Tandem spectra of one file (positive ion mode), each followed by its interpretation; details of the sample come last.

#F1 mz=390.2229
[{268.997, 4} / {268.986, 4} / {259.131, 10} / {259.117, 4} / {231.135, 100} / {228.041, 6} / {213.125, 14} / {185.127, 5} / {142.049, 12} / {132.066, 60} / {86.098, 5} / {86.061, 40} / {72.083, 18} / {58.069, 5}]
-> Likely formula C17H31N3O7 ([M+H]+, ion C17H32N3O7+). Elutes at 6.3 min.
Annotated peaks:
  86.061: C4H8NO+
  86.098: C5H12N+
  132.066: C5H10NO3+
  142.049: C6H8NO3+
  213.125: C10H17N2O3+
  231.135: C10H19N2O4+
  259.131: C11H19N2O5+

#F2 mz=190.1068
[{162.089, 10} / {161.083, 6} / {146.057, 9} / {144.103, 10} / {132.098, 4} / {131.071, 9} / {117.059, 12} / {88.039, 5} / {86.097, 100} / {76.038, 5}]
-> The ion is C8H16NO4+. Likely class: Carboxylic acids and derivatives. Elutes at 6.4 min.
Annotated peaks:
  86.097: C5H12N+
  88.039: C3H6NO2+
  131.071: C6H11O3+ loss of C2H5NO
  144.103: C7H14NO2+ loss of CH2O2

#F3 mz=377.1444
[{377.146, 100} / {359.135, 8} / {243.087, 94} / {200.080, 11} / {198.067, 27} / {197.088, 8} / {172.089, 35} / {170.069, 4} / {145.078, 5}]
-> C17H20N4O6, [M+H]+: Riboflavin or an isomer (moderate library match). Cc1cc2nc3c(=O)[nH]c(=O)nc-3n(CC(O)C(O)C(O)CO)c2cc1C. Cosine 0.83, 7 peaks. Elutes at 6.5 min.
Annotated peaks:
  172.089: C12H12O+•
  198.067: C11H8N3O+
  200.080: C8H12N2O4+•
  359.135: C17H19N4O5+ loss of H2O
  377.146: C17H21N4O6+ precursor

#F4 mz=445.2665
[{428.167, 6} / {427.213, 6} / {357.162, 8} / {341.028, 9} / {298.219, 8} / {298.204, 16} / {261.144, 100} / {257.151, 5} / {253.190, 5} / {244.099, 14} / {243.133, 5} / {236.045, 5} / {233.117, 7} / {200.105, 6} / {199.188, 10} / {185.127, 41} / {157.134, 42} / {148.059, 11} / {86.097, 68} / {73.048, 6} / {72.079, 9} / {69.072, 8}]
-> Likely formula C20H36N4O7 ([M+H]+, ion C20H37N4O7+). Elutes at 6.6 min.
Annotated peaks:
  86.097: C5H12N+
  157.134: C8H17N2O+
  233.117: C14H17O3+
  243.133: C11H19N2O4+
  244.099: C14H14NO3+
  253.190: C14H25N2O2+
  257.151: C12H21N2O4+
  261.144: C11H21N2O5+
  298.204: C19H26N2O+•

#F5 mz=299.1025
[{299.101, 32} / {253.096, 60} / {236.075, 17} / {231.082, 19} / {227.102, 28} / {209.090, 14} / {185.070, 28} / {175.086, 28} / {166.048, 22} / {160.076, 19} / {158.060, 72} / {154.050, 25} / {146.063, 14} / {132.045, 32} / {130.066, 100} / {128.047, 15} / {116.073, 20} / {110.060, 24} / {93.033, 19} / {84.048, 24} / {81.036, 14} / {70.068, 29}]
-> The ion is C16H15N2O4+. Elutes at 6.6 min.
Annotated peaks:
  93.033: C6H5O+
  110.060: C6H8NO+
  130.066: C9H8N+
  132.045: C8H6NO+
  154.050: C7H8NO3+
  158.060: C10H8NO+
  160.076: C10H10NO+
  175.086: C10H11N2O+
  185.070: C11H9N2O+
  253.096: C15H13N2O2+ loss of CH2O2
  299.101: C16H15N2O4+ precursor

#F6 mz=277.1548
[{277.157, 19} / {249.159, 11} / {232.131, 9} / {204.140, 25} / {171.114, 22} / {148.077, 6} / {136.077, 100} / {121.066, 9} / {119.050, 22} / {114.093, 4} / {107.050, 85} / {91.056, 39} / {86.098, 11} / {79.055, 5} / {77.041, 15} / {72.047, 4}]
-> [M+H]+, C15H20N2O3, CC(C)CC1NC(=O)C(Cc2ccc(O)cc2)NC1=O, Cyclo(Tyr-Leu) [level 2] Stereochemistry is not determined. (Organic acids and derivatives / Carboxylic acids and derivatives). Elutes at 6.7 min.
Annotated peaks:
  79.055: C6H7+
  107.050: C7H7O+
  119.050: C8H7O+
  121.066: C8H9O+
  136.077: C8H10NO+
  148.077: C9H10NO+
  171.114: C8H15N2O2+
  204.140: C13H18NO+ loss of C2H3NO2
  249.159: C14H21N2O2+ loss of CO
  277.157: C15H21N2O3+ precursor

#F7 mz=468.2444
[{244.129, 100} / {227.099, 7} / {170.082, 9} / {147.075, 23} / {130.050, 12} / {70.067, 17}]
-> Likely formula C21H33N5O7 ([M+H]+, ion C21H34N5O7+). Likely class: Polypeptides. Elutes at 6.7 min.
Possible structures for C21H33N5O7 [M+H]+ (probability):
  CCC(C)C(NC(=O)C1CCC(=O)N1)C(=O)N1CCCC1C(=O)NC(CCC(N)=O)C(=O)O (in silico) (13%)
  CC(C)CC(NC(=O)C1CCC(=O)N1)C(=O)N1CCCC1C(=O)NC(CCC(N)=O)C(=O)O (in silico) (5%)
  none of these (82%)
Annotated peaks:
  130.050: C5H8NO3+
  170.082: C8H12NO3+
  227.099: C5H15N4O6+
  244.129: C10H18N3O4+

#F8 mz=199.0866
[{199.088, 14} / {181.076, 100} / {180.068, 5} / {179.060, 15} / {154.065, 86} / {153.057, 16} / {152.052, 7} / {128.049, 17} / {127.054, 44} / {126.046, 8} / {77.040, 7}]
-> The ion is C12H11N2O+. Elutes at 6.7 min.
Annotated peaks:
  77.040: C6H5+
  127.054: C10H7+ loss of C2H4N2O
  128.049: C9H6N+ loss of C3H5NO
  153.057: C11H7N+•
  154.065: C11H8N+ loss of CH3NO
  181.076: C12H9N2+ loss of H2O
  199.088: C12H11N2O+ precursor

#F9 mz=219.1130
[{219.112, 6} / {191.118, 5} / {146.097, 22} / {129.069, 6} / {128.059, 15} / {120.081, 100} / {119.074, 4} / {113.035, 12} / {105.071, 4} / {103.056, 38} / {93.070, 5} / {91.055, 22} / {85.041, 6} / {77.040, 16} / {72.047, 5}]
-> Likely formula C12H14N2O2 ([M+H]+, ion C12H15N2O2+). Likely class: Carboxylic acids and derivatives. Elutes at 6.8 min.
Possible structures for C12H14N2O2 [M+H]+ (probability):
  Cyclo(L-Phe-Ala), CC1NC(=O)C(Cc2ccccc2)NC1=O (45%)
  none of these (55%)
Annotated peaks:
  91.055: C7H7+
  93.070: C7H9+
  103.056: C8H7+
  105.071: C8H9+
  113.035: C4H5N2O2+
  120.081: C8H10N+ loss of C4H5NO2
  129.069: C10H9+ loss of C2H6N2O2
  146.097: C10H12N+ loss of C2H3NO2
  191.118: C11H15N2O+ loss of CO
  219.112: C12H15N2O2+ precursor

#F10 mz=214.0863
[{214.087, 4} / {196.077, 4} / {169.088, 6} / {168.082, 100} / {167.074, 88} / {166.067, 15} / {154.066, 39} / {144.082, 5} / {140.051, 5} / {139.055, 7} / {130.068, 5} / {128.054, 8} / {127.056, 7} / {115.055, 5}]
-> The ion is C13H12NO2+. Elutes at 6.8 min.
Annotated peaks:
  115.055: C9H7+ loss of C4H5NO2
  127.056: C10H7+ loss of C3H5NO2
  139.055: C11H7+ loss of C2H5NO2
  140.051: C10H6N+ loss of C3H6O2
  144.082: C10H10N+ loss of C3H2O2
  154.066: C11H8N+ loss of C2H4O2
  166.067: C12H8N+ loss of CH4O2
  167.074: C12H9N+•
  168.082: C12H10N+ loss of CH2O2
  196.077: C13H10NO+ loss of H2O
  214.087: C13H12NO2+ precursor

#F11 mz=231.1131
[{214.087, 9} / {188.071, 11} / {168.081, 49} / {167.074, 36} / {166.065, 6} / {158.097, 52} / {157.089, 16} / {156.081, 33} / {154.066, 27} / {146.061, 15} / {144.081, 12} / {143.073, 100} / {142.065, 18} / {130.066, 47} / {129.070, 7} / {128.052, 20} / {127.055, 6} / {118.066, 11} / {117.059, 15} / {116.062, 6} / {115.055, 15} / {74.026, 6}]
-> Neutral formula C13H14N2O2 ([M+H]+); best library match Tetrahydroharman-3-carboxylic acid, SMILES C1(C)NC(C(=O)O)Cc2c1[nH]c1ccccc21. Belongs to Alkaloids and derivatives > Harmala alkaloids. Elutes at 6.8 min.
Annotated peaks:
  115.055: C9H7+
  117.059: C8H7N+•
  118.066: C8H8N+
  127.055: C10H7+
  129.070: C10H9+
  130.066: C9H8N+ indolylmethyl (quinolinium)
  142.065: C10H8N+ loss of C3H7NO2
  143.073: C10H9N+•
  144.081: C10H10N+ loss of C3H5NO2
  146.061: C9H8NO+ loss of C4H7NO
  154.066: C11H8N+ loss of C2H7NO2
  156.081: C11H10N+ loss of C2H5NO2
  157.089: C11H11N+•
  158.097: C11H12N+ loss of C2H3NO2
  167.074: C12H9N+•
  168.081: C12H10N+ loss of CH5NO2

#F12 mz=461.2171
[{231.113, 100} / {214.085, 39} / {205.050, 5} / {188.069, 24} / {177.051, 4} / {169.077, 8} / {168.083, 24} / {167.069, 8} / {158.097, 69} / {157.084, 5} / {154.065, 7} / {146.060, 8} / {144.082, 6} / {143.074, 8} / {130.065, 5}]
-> The ion is C26H29N4O4+. Elutes at 6.8 min.
Annotated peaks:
  130.065: C9H8N+
  146.060: C9H8NO+
  154.065: C11H8N+
  158.097: C11H12N+
  169.077: C11H9N2+
  188.069: C9H8N4O+•
  214.085: C11H10N4O+•
  231.113: C13H15N2O2+

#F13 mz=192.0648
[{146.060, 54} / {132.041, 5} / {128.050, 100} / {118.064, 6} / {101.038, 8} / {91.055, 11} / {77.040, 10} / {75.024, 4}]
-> The ion is C10H10NO3+. Elutes at 6.9 min.
Annotated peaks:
  77.040: C6H5+
  91.055: C7H7+
  101.038: C8H5+ loss of C2H5NO3
  128.050: C9H6N+ loss of CH2O2 + H2O
  146.060: C9H8NO+ loss of CH2O2

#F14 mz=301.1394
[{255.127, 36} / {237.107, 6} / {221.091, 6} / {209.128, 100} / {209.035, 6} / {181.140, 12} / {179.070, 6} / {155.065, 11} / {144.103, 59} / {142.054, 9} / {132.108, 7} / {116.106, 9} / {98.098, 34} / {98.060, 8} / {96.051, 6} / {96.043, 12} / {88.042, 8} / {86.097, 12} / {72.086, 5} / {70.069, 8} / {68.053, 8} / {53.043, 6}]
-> Likely formula C13H20N2O6 ([M+H]+, ion C13H21N2O6+). Likely class: Carboxylic acids and derivatives. Elutes at 7.0 min.
Annotated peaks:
  86.097: C5H12N+
  98.060: C5H8NO+
  98.098: C6H12N+
  116.106: C6H14NO+
  144.103: C7H14NO2+
  179.070: C10H11O3+
  209.128: C11H17N2O2+ loss of C2H4O4
  221.091: C11H13N2O3+ loss of C2H8O3

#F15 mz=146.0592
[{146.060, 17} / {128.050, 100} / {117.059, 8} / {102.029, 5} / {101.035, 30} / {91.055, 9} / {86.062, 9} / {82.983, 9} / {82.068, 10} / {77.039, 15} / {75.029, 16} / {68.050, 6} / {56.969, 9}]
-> The ion is C9H8NO+. Elutes at 7.0 min.
Annotated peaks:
  77.039: C6H5+ loss of C3H3NO
  91.055: C7H7+ loss of C2HNO
  128.050: C9H6N+ loss of H2O
  146.060: C9H8NO+ precursor

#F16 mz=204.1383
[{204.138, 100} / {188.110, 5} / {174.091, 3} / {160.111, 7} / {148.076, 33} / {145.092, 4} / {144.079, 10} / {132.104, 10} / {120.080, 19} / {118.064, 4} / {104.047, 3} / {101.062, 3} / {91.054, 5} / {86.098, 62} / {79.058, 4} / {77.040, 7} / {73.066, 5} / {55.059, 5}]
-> The ion is C13H18NO+. Elutes at 7.0 min.
Annotated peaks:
  73.066: C4H9O+
  77.040: C6H5+
  86.098: C5H12N+
  91.054: C7H7+
  118.064: C8H8N+ loss of C5H10O
  120.080: C8H10N+ loss of C5H8O
  148.076: C9H10NO+ loss of C4H8
  174.091: C11H12NO+ loss of C2H6
  204.138: C13H18NO+ precursor

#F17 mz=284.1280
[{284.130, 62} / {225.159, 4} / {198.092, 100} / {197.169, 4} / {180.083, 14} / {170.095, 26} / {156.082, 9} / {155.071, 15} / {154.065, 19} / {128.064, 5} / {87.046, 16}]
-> The ion is C17H18NO3+. Elutes at 7.0 min.
Annotated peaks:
  154.065: C11H8N+
  155.071: C8H11O3+
  156.082: C11H10N+
  198.092: C13H12NO+ loss of C4H6O2
  284.130: C17H18NO3+ precursor

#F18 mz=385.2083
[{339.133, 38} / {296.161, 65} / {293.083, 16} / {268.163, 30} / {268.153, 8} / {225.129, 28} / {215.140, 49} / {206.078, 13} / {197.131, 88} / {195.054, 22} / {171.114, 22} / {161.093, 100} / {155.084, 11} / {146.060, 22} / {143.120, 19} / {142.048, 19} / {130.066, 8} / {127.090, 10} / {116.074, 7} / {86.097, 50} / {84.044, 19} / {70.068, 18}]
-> The ion is C17H29N4O6+. Another ion of the same compound would help confirm this. Elutes at 7.0 min.
Annotated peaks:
  84.044: C4H6NO+
  86.097: C5H12N+
  130.066: C9H8N+
  146.060: C9H8NO+
  161.093: C6H13N2O3+
  171.114: C8H15N2O2+
  195.054: C9H9NO4+•
  206.078: C6H12N3O5+
  215.140: C10H19N2O3+
  296.161: C14H22N3O4+ loss of C3H7NO2

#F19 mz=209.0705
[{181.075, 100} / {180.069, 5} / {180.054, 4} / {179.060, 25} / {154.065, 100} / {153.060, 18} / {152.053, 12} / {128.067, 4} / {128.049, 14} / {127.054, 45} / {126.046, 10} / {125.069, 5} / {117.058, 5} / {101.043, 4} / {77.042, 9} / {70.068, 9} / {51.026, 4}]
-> The ion is C13H9N2O+. Elutes at 7.1 min.
Annotated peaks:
  127.054: C10H7+ loss of C3H2N2O
  154.065: C11H8N+ loss of C2HNO
  179.060: C12H7N2+ loss of CH2O
  181.075: C12H9N2+ loss of CO

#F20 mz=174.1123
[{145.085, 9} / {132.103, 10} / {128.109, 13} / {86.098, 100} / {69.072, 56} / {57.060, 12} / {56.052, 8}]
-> The ion is C8H16NO3+. Another ion of the same compound would help confirm this. Elutes at 7.2 min.
Annotated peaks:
  86.098: C5H12N+ loss of C3H4O3
  132.103: C6H14NO2+ loss of C2H2O

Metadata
Source given for the study: vinegar
Mass spectrometer: Agilent 5977B,  TripleTOF5600
Material: commercial vinegar
Data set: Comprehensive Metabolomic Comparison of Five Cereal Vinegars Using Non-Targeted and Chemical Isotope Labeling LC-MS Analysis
